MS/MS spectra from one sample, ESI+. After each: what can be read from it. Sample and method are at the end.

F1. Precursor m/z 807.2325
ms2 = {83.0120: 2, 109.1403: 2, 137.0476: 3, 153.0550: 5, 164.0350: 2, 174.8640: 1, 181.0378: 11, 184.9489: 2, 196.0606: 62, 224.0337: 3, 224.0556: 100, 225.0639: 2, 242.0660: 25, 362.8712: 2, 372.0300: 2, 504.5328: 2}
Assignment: Ion formula C32H43N2O22+; adduct and structure open. Confidence 0.93. Retention time: 2.0 min.
Annotated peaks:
  153.0550 C8H9O3+
  181.0378 C8H7NO4+•
  196.0606 C9H10NO4+
  224.0556 C10H10NO5+
  242.0660 C10H12NO6+
Possible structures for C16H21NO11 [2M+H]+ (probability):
  COc1ccc2c(c1OC)OC(OC1OC(CO)C(O)C(O)C1O)C(=O)N2O (30%)
  none of these (70%)

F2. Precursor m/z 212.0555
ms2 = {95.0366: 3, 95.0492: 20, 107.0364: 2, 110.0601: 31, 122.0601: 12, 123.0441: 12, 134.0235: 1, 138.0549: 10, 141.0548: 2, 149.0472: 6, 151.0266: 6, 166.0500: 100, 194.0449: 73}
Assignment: Ion formula C9H10NO5+; adduct and structure open. Confidence 1.00. Retention time: 2.1 min.
Annotated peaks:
  95.0492 C6H7O+
  110.0601 C6H8NO+
  122.0601 C7H8NO+ (C2H2O4 lost)
  123.0441 C7H7O2+ (C2H3NO3 lost)
  138.0549 C7H8NO2+ (C2H2O3 lost)
  166.0500 C8H8NO3+ (CH2O2 lost)
  194.0449 C9H8NO4+ (H2O lost)

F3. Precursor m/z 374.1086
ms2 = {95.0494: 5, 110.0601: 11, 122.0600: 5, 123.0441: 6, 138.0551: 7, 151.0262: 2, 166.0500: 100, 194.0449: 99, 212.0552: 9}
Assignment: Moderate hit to DIMBOA + O-Hex, COc1ccc2c(c1)OC(OC1OC(CO)C(O)C(O)C1O)C(=O)N2O; C15H19NO10 as [M+H]+. The formula is firmer than the structure. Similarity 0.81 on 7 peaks. Retention time: 2.1 min.
Annotated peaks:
  95.0494 C6H7O+
  110.0601 C6H8NO+
  122.0600 C7H8NO+
  138.0551 C7H8NO2+
  166.0500 C8H8NO3+
  194.0449 C9H8NO4+
  212.0552 C9H10NO5+

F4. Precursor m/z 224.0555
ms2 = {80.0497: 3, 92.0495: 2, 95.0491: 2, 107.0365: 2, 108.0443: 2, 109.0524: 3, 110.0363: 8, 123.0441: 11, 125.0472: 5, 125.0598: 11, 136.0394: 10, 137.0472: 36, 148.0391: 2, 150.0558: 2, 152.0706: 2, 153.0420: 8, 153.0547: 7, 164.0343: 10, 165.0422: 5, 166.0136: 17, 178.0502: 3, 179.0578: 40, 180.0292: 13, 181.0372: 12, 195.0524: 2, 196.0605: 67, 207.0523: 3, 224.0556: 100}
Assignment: Ion formula C10H10NO5+; adduct and structure open. Confidence 1.00. Retention time: 2.1 min.
Annotated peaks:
  110.0363 C6H6O2+•
  123.0441 C7H7O2+
  125.0598 C7H9O2+ (C3HNO3 lost)
  136.0394 C7H6NO2+ (C3H4O3 lost)
  137.0472 C7H7NO2+•
  153.0420 C7H7NO3+•
  153.0547 C8H9O3+ (C2HNO2 lost)
  164.0343 C8H6NO3+ (C2H4O2 lost)
  166.0136 C7H4NO4+ (C3H6O lost)
  178.0502 C9H8NO3+ (CH2O2 lost)
  179.0578 C9H9NO3+•
  180.0292 C8H6NO4+ (C2H4O lost)
  181.0372 C8H7NO4+•
  196.0605 C9H10NO4+ (CO lost)
  224.0556 precursor

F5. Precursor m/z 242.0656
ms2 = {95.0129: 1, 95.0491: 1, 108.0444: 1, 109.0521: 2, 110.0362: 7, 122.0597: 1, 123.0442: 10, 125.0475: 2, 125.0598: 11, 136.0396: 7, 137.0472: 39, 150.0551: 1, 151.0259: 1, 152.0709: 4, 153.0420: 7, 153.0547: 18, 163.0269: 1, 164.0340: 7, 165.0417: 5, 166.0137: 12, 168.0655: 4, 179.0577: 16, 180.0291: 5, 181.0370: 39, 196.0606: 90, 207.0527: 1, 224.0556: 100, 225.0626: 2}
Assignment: Ion formula C10H12NO6+; adduct and structure open. Confidence 1.00. Retention time: 2.1 min.
Annotated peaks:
  123.0442 C7H7O2+
  125.0598 C7H9O2+
  136.0396 C7H6NO2+
  137.0472 C7H7NO2+•
  152.0709 C8H10NO2+ (C2H2O4 lost)
  153.0547 C8H9O3+ (C2H3NO3 lost)
  164.0340 C8H6NO3+ (C2H6O3 lost)
  166.0137 C7H4NO4+ (C3H8O2 lost)
  168.0655 C8H10NO3+ (C2H2O3 lost)
  179.0577 C9H9NO3+•
  180.0291 C8H6NO4+ (C2H6O2 lost)
  181.0370 C8H7NO4+•
  196.0606 C9H10NO4+ (CH2O2 lost)
  224.0556 C10H10NO5+ (H2O lost)

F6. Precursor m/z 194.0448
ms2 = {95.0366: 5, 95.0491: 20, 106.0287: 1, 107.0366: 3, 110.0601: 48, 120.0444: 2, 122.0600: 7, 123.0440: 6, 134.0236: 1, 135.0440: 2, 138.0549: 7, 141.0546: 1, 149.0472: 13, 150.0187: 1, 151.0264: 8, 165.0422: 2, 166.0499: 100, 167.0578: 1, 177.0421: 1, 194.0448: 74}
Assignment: Ion formula C9H8NO4+; adduct and structure open. Confidence 1.00. Retention time: 2.1 min.
Annotated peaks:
  95.0491 C6H7O+ (C3HNO3 lost)
  110.0601 C6H8NO+ (C3O3 lost)
  122.0600 C7H8NO+ (C2O3 lost)
  123.0440 C7H7O2+ (C2HNO2 lost)
  138.0549 C7H8NO2+ (C2O2 lost)
  149.0472 C8H7NO2+•
  166.0499 C8H8NO3+ (CO lost)
  194.0448 precursor

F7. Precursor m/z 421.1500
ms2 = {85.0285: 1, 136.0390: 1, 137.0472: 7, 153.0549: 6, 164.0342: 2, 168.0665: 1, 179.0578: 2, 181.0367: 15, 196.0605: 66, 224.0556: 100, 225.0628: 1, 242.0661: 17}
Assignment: No annotation. Retention time: 2.1 min.

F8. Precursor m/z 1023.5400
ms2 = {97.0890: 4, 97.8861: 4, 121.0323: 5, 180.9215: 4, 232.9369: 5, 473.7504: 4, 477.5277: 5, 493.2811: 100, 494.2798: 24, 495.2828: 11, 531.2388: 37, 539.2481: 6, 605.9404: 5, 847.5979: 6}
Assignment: Not annotated. Retention time: 2.2 min.

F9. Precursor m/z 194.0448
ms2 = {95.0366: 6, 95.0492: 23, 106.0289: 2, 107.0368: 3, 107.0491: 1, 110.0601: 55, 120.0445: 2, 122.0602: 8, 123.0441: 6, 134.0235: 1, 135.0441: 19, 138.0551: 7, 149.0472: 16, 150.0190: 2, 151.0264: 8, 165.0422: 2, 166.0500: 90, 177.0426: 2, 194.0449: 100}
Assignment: Ion formula C9H8NO4+; adduct and structure open. Confidence 1.00. Retention time: 2.2 min.
Annotated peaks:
  95.0492 C6H7O+ (C3HNO3 lost)
  110.0601 C6H8NO+ (C3O3 lost)
  122.0602 C7H8NO+ (C2O3 lost)
  123.0441 C7H7O2+ (C2HNO2 lost)
  135.0441 C8H7O2+ (CHNO2 lost)
  138.0551 C7H8NO2+ (C2O2 lost)
  149.0472 C8H7NO2+•
  166.0500 C8H8NO3+ (CO lost)
  194.0449 precursor

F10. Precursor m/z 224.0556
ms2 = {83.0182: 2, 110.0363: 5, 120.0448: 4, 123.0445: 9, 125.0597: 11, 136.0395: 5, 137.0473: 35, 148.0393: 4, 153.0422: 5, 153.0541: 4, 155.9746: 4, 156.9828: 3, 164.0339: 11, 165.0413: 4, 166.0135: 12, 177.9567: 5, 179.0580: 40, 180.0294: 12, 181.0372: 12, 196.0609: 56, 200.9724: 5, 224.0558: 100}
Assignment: Ion formula C10H10NO5+; adduct and structure open. Confidence 1.00. Retention time: 2.2 min.
Annotated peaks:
  120.0448 C7H6NO+
  123.0445 C7H7O2+
  125.0597 C7H9O2+ (C3HNO3 lost)
  136.0395 C7H6NO2+ (C3H4O3 lost)
  137.0473 C7H7NO2+•
  148.0393 C8H6NO2+ (C2H4O3 lost)
  153.0541 C8H9O3+ (C2HNO2 lost)
  164.0339 C8H6NO3+ (C2H4O2 lost)
  166.0135 C7H4NO4+ (C3H6O lost)
  179.0580 C9H9NO3+•
  180.0294 C8H6NO4+ (C2H4O lost)
  181.0372 C8H7NO4+•
  196.0609 C9H10NO4+ (CO lost)
  224.0558 precursor

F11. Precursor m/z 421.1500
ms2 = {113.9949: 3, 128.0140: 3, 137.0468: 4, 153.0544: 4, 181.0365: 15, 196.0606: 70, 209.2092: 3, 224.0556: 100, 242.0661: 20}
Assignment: No annotation. Retention time: 2.2 min.

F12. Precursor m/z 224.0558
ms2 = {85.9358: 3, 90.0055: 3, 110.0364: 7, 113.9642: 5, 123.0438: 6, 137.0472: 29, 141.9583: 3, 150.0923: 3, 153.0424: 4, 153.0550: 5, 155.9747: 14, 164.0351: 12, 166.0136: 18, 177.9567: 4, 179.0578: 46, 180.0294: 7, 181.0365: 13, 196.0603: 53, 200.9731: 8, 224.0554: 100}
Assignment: Best ion formula, uncertain: C10H10NO5+. May be an in-source fragment. Confidence 0.82. Retention time: 2.3 min.
Annotated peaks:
  110.0364 C6H6O2+•
  123.0438 C7H7O2+
  137.0472 C7H7NO2+•
  153.0550 C8H9O3+ (C2HNO2 lost)
  164.0351 C8H6NO3+ (C2H4O2 lost)
  166.0136 C7H4NO4+ (C3H6O lost)
  179.0578 C9H9NO3+•
  180.0294 C8H6NO4+ (C2H4O lost)
  181.0365 C8H7NO4+•
  196.0603 C9H10NO4+ (CO lost)
  224.0554 precursor

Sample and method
Species: Zea mays
MS platform: Q-Exactive
Preparation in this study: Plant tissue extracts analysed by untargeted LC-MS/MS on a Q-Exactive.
Time: time point T2
Material: root
Treatment: uninoculated control
Title: Corn Time Laps II
Tags: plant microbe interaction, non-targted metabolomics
